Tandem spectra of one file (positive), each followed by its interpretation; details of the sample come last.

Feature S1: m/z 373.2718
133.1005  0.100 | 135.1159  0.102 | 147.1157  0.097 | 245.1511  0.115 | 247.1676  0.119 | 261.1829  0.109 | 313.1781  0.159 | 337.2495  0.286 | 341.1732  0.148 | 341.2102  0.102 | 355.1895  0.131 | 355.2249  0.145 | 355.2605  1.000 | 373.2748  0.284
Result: Ion formula probably C24H37O3+. (p = 0.85). Elutes at 8.9 min.
Fragment ions: m/z 133.1005 C10H13+; m/z 135.1159 C10H15+; m/z 147.1157 C11H15+; m/z 245.1511 C16H21O2+ (loss of C8H16O); m/z 247.1676 C16H23O2+ (loss of C8H14O); m/z 261.1829 C17H25O2+ (loss of C7H12O); m/z 337.2495 C24H33O+ (loss of 2 H2O); m/z 355.2605 C24H35O2+ (loss of H2O); m/z 373.2748 C24H37O3+ (precursor)

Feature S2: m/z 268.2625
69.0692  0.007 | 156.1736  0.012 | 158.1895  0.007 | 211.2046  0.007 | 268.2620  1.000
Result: Ion formula C17H34NO+; adduct and structure open. (p = 0.99). Elutes at 8.5 min.
Fragment ions: m/z 69.0692 C5H9+ (loss of C12H25NO); m/z 156.1736 C10H22N+ (loss of C7H12O); m/z 158.1895 C10H24N+ (loss of C7H10O); m/z 211.2046 C14H27O+ (loss of C3H7N); m/z 268.2620 C17H34NO+ (precursor)

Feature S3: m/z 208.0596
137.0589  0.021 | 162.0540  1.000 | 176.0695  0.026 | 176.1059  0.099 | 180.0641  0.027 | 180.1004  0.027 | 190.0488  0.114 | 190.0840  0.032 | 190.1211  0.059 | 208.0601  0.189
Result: Ion C10H10NO4+, likely [M+H]+ of C10H9NO4; structure open. (p = 0.94). Elutes at 2.7 min.
Fragment ions: m/z 162.0540 C9H8NO2+ (loss of CH2O2); m/z 190.0488 C10H8NO3+ (loss of H2O); m/z 208.0601 C10H10NO4+ (precursor)
Chance of each structure for C10H9NO4 [M+H]+: 2-(6-hydroxy-2-oxo-1,3-dihydroindol-3-yl)acetic acid, O=C(O)CC1C(=O)Nc2cc(O)ccc21 (0.08); 2-(7-hydroxy-2-oxo-1,3-dihydroindol-3-yl)acetic acid, O=C(O)CC1C(=O)Nc2c(O)cccc21 (0.07); 2-(5-hydroxy-2-oxo-1,3-dihydroindol-3-yl)acetic acid, O=C(O)CC1C(=O)Nc2ccc(O)cc21 (in silico) (0.05); not listed (0.80)

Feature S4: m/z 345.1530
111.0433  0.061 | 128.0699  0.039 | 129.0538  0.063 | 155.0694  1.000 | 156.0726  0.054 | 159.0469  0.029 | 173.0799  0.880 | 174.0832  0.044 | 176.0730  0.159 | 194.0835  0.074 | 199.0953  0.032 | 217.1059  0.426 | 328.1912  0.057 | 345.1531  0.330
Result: Ion formula C16H25O8+; adduct and structure open. (p = 0.92). Elutes at 6.5 min.
Fragment ions: m/z 111.0433 C6H7O2+; m/z 129.0538 C6H9O3+; m/z 155.0694 C8H11O3+ (loss of C8H14O5); m/z 173.0799 C8H13O4+ (loss of C8H12O4); m/z 217.1059 C10H17O5+ (loss of C6H8O3); m/z 345.1531 C16H25O8+ (precursor)

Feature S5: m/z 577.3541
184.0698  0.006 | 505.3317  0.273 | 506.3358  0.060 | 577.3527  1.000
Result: Ion C27H54NaO11+, likely [M+Na]+ of C27H54O11; structure open. Likely class: Organooxygen compounds. Another ion of the same compound would help confirm this. (p = 0.91). Elutes at 7.8 min.
Fragment ions: m/z 505.3317 C24H50NaO9+ (loss of C3H4O2); m/z 577.3527 C27H54NaO11+ (precursor)

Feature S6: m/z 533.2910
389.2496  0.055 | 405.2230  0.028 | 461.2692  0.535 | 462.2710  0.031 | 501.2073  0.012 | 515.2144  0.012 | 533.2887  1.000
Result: Ion C24H46NaO11+, likely [M+Na]+ of C24H46O11; structure open. (p = 0.96). Elutes at 7.1 min.
Fragment ions: m/z 389.2496 C20H37O7+ (loss of C4H9NaO4); m/z 461.2692 C21H42NaO9+ (loss of C3H4O2); m/z 533.2887 C24H46NaO11+ (precursor)

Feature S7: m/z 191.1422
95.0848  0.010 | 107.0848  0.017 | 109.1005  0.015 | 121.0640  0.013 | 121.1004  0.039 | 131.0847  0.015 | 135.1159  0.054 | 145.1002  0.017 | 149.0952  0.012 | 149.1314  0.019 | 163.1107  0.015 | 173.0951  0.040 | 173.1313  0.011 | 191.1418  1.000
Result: Ion formula C13H19O+; adduct and structure open. (p = 1.00). Elutes at 8.1 min.
Fragment ions: m/z 95.0848 C7H11+ (loss of C6H8O); m/z 107.0848 C8H11+ (loss of C5H8O); m/z 109.1005 C8H13+ (loss of C5H6O); m/z 121.0640 C8H9O+ (loss of C5H10); m/z 121.1004 C9H13+ (loss of C4H6O); m/z 131.0847 C10H11+ (loss of C3H8O); m/z 135.1159 C10H15+ (loss of C3H4O); m/z 145.1002 C11H13+ (loss of C2H6O); m/z 149.0952 C10H13O+ (loss of C3H6); m/z 149.1314 C11H17+ (loss of C2H2O); m/z 163.1107 C11H15O+ (loss of C2H4); m/z 173.1313 C13H17+ (loss of H2O); m/z 191.1418 C13H19O+ (precursor)

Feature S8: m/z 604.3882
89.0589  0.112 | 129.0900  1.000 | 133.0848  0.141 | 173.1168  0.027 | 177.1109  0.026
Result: Ion C27H58NO13+, likely [M+NH4]+ of C27H54O13; structure open. (p = 0.98). Elutes at 6.3 min.
Fragment ions: m/z 89.0589 C4H9O2+; m/z 129.0900 C7H13O2+; m/z 133.0848 C6H13O3+
Chance of each structure for C27H54O13 [M+NH4]+: CCC(C)C(=O)OCCOCCOCCOCCOCCOCCOCCOCCOCCOCCOCCO (0.23); CC(C)CC(=O)OCCOCCOCCOCCOCCOCCOCCOCCOCCOCCOCCO (in silico) (0.06); CCCCC(=O)OCCOCCOCCOCCOCCOCCOCCOCCOCCOCCOCCO (in silico) (0.05); not listed (0.66)

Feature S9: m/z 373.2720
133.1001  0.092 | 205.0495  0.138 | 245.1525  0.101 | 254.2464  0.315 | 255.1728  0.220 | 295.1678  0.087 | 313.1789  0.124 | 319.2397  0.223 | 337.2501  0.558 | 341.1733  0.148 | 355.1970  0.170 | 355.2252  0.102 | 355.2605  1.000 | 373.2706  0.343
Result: Ion formula C24H37O3+; adduct and structure open. (p = 1.00). Elutes at 8.4 min.
Fragment ions: m/z 133.1001 C10H13+; m/z 245.1525 C16H21O2+ (loss of C8H16O); m/z 255.1728 C18H23O+ (loss of C6H14O2); m/z 319.2397 C24H31+ (loss of 3 H2O); m/z 337.2501 C24H33O+ (loss of 2 H2O); m/z 355.2605 C24H35O2+ (loss of H2O); m/z 373.2706 C24H37O3+ (precursor)

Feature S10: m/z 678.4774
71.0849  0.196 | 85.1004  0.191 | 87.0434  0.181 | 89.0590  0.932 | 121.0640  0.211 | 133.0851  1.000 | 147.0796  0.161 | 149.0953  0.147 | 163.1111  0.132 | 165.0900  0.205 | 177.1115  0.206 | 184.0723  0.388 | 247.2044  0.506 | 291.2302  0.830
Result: Level 4: C35H68NO11+. Elutes at 9.9 min.
Fragment ions: m/z 71.0849 C5H11+; m/z 85.1004 C6H13+; m/z 87.0434 C4H7O2+; m/z 89.0590 C4H9O2+; m/z 121.0640 C8H9O+; m/z 133.0851 C6H13O3+; m/z 147.0796 C10H11O+; m/z 149.0953 C10H13O+; m/z 163.1111 C11H15O+; m/z 165.0900 C10H13O2+; m/z 177.1115 C8H17O4+; m/z 184.0723 C9H12O4+•; m/z 247.2044 C17H27O+; m/z 291.2302 C19H31O2+

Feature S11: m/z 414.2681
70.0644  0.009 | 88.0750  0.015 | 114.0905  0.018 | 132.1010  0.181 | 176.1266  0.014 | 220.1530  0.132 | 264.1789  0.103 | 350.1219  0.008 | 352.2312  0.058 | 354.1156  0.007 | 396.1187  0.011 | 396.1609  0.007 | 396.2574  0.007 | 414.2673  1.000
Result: Ion formula C18H40NO9+; adduct and structure open. (p = 0.93). Elutes at 2.5 min.
Fragment ions: m/z 70.0644 C4H8N+; m/z 88.0750 C4H10NO+; m/z 114.0905 C6H12NO+; m/z 132.1010 C6H14NO2+; m/z 176.1266 C8H18NO3+; m/z 220.1530 C10H22NO4+ (loss of C8H18O5); m/z 264.1789 C12H26NO5+ (loss of C6H14O4); m/z 352.2312 C16H34NO7+ (loss of C2H6O2); m/z 414.2673 C18H40NO9+ (precursor)

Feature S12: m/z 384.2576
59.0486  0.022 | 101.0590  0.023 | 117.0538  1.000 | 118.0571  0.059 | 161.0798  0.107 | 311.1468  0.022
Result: Ion C17H38NO8+, likely [M+NH4]+ of C17H34O8; structure open. (p = 0.99). Elutes at 4.2 min.
Fragment ions: m/z 117.0538 C5H9O3+; m/z 161.0798 C7H13O4+

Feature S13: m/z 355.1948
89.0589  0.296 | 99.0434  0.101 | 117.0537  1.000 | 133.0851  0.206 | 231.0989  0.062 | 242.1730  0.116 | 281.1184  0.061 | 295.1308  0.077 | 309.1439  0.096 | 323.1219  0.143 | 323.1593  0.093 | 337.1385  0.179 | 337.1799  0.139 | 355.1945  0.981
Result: Ion C15H31O9+, likely [M+H]+ of C15H30O9; structure open. (p = 0.94). Elutes at 3.7 min.
Fragment ions: m/z 89.0589 C4H9O2+; m/z 99.0434 C5H7O2+; m/z 117.0537 C5H9O3+; m/z 133.0851 C6H13O3+; m/z 355.1945 C15H31O9+ (precursor)
Chance of each structure for C15H30O9 [M+H]+: COC(=O)COCCOCCOCCOCCOCCOCCO (0.38); O=C(O)CCOCCOCCOCCOCCOCCOCCO (0.13); not listed (0.49)

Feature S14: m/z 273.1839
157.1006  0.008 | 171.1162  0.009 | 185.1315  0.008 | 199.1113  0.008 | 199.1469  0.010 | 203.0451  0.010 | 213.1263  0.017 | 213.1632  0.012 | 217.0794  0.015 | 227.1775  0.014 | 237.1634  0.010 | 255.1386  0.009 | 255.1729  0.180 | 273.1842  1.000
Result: Ion formula C18H25O2+; adduct and structure open. (p = 1.00). Elutes at 9.6 min.
Fragment ions: m/z 157.1006 C12H13+ (loss of C6H12O2); m/z 171.1162 C13H15+ (loss of C5H10O2); m/z 185.1315 C14H17+ (loss of C4H8O2); m/z 199.1113 C14H15O+ (loss of C4H10O); m/z 199.1469 C15H19+ (loss of C3H6O2); m/z 213.1263 C15H17O+ (loss of C3H8O); m/z 213.1632 C16H21+ (loss of C2H4O2); m/z 227.1775 C17H23+ (loss of CH2O2); m/z 255.1729 C18H23O+ (loss of H2O); m/z 273.1842 C18H25O2+ (precursor)

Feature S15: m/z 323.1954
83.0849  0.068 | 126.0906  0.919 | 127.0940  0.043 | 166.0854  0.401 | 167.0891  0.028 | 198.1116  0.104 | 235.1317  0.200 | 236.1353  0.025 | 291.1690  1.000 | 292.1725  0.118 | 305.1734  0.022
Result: Ion formula C17H27N2O4+; adduct and structure open. (p = 0.96). Elutes at 5.5 min.
Fragment ions: m/z 83.0849 C6H11+; m/z 126.0906 C7H12NO+ (loss of C10H15NO3); m/z 166.0854 C9H12NO2+ (loss of C8H15NO2); m/z 198.1116 C10H16NO3+ (loss of C7H11NO); m/z 235.1317 C14H19O3+ (loss of C3H8N2O); m/z 291.1690 C16H23N2O3+ (loss of CH4O)

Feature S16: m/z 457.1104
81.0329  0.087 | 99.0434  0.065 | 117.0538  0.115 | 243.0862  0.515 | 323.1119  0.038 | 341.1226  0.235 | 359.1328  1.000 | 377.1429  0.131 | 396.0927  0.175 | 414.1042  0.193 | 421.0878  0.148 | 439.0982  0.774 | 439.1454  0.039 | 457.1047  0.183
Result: Putatively flavin mononucleotide (C17H21N4O9P, [M+H]+): Cc1cc2nc3c(O)nc(=O)nc-3n(CC(O)C(O)C(O)COP(=O)(O)O)c2cc1C. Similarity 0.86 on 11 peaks. Elutes at 2.8 min.
Fragment ions: m/z 81.0329 C5H5O+; m/z 117.0538 C5H9O3+; m/z 243.0862 C12H11N4O2+ (piece *n1c2nc(=O)nc(O)c-2nc2cc(C)c(C)cc21); m/z 359.1328 C17H19N4O5+ (piece *CC(O)C(O)C(O)Cn1c2nc(=O)nc(O)c-2nc2cc(C)c(C)cc21); m/z 396.0927 C16H19N3O7P+ (loss of CH3NO2); m/z 439.0982 C17H20N4O8P+ (loss of H2O); m/z 457.1047 C17H22N4O9P+ (precursor)

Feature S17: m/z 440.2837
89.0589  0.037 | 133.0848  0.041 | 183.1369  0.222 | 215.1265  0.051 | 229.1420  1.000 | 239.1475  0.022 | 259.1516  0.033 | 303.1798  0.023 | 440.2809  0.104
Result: Ion C20H42NO9+, likely [M+NH4]+ of C20H38O9; structure open. (p = 0.94). Elutes at 6.9 min.
Fragment ions: m/z 133.0848 C6H13O3+; m/z 183.1369 C11H19O2+; m/z 215.1265 C11H19O4+; m/z 229.1420 C12H21O4+; m/z 440.2809 C20H42NO9+ (precursor)
Chance of each structure for C20H38O9 [M+NH4]+: O=C(O)CCCCCCCCC(=O)OCCOCCOCCOCCOCCO (0.48); not listed (0.52)

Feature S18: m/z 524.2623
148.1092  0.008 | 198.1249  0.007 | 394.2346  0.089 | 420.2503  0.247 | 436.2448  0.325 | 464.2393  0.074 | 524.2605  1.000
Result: Ion formula probably C30H38NO7+. (p = 0.69). Elutes at 7.0 min.
Fragment ions: m/z 394.2346 C25H32NO3+ (loss of C5H6O4); m/z 420.2503 C27H34NO3+ (loss of C3H4O4); m/z 436.2448 C27H34NO4+ (loss of C3H4O3); m/z 464.2393 C28H34NO5+ (loss of C2H4O2); m/z 524.2605 C30H38NO7+ (precursor)

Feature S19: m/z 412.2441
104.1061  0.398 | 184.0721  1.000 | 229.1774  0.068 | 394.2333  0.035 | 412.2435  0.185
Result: Ion formula C18H39NO7P+; adduct and structure open. (p = 1.00). Elutes at 6.6 min.
Fragment ions: m/z 104.1061 C5H14NO+; m/z 184.0721 C5H15NO4P+; m/z 229.1774 C13H25O3+ (loss of C5H14NO4P); m/z 412.2435 C18H39NO7P+ (precursor)

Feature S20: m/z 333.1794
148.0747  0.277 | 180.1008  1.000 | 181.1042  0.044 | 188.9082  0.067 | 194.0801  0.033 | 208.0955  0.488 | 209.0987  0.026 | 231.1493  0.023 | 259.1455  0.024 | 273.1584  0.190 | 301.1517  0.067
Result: Ion C18H25N2O4+, likely [M+H]+ of C18H24N2O4; structure open. (p = 0.95). Elutes at 6.0 min.
Fragment ions: m/z 148.0747 C9H10NO+ (loss of C9H15NO3); m/z 180.1008 C10H14NO2+ (loss of C8H11NO2); m/z 208.0955 C11H14NO3+ (loss of C7H11NO); m/z 273.1584 C16H21N2O2+ (loss of C2H4O2); m/z 301.1517 C17H21N2O3+ (loss of CH4O)

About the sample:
Source given for the study: environmental samples
Mass spectrometer: LTQ Orbitrap Elite
Material: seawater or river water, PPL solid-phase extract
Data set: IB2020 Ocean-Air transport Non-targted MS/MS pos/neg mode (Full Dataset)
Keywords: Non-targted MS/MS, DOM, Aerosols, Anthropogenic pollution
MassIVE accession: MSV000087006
